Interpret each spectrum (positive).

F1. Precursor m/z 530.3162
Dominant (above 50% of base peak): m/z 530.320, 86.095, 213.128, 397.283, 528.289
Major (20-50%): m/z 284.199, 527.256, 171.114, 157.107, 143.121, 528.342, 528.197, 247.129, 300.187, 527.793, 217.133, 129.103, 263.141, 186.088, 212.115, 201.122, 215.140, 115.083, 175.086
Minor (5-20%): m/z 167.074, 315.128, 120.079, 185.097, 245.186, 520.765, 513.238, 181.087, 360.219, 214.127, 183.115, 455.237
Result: No confident match or formula. Retention time: 3.1 min.

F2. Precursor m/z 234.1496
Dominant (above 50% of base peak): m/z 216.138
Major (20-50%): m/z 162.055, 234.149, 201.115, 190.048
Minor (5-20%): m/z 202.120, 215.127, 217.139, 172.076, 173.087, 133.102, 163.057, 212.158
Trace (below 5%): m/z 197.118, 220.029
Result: The ion is C14H20NO2+. Estimated probability 1.00. Retention time: 3.2 min.
Peak assignments: 133.102 C10H13+; 162.055 C9H8NO2+; 172.076 C11H10NO+; 201.115 C13H15NO+•; 216.138 C14H18NO+; 234.149 C14H20NO2+ precursor

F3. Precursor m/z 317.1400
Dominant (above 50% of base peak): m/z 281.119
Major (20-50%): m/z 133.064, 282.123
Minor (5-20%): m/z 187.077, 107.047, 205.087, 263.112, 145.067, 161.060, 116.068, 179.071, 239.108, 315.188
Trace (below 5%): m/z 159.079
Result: C18H21O5+; most likely C18H20O5 as [M+H]+. No structure assigned. Estimated probability 0.98. Retention time: 3.3 min.
Peak assignments: 133.064 C9H9O+; 161.060 C10H9O2+; 179.071 C10H11O3+; 187.077 C12H11O2+; 205.087 C12H13O3+; 239.108 C16H15O2+; 281.119 C18H17O3+

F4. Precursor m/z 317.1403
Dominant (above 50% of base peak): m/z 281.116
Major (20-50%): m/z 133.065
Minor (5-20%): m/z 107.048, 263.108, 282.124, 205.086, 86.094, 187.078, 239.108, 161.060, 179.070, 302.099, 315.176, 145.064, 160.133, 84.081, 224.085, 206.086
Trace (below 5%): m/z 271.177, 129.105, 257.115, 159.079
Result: C18H21O5+; most likely C18H20O5 as [M+H]+. No structure assigned. Estimated probability 0.95. Retention time: 3.3 min.
Peak assignments: 133.065 C9H9O+; 145.064 C10H9O+; 161.060 C10H9O2+; 179.070 C10H11O3+; 205.086 C12H13O3+; 239.108 C16H15O2+; 263.108 C18H15O2+; 281.116 C18H17O3+; 282.124 C18H18O3+•

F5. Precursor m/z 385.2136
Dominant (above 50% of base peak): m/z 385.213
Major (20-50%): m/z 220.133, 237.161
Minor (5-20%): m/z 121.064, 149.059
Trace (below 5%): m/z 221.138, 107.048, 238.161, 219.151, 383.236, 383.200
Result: The ion is C22H29N2O4+. Estimated probability 0.99. Retention time: 3.5 min.
Peak assignments: 121.064 C8H9O+; 149.059 C9H9O2+; 219.151 C13H19N2O+; 220.133 C13H18NO2+; 237.161 C13H21N2O2+; 385.213 C22H29N2O4+ precursor

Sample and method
Source: Mus musculus
Instrument: maXis
Preparation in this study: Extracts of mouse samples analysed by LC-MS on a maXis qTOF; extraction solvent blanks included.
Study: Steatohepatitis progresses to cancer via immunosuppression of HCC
Keywords: HCC, NAFLD, NASH
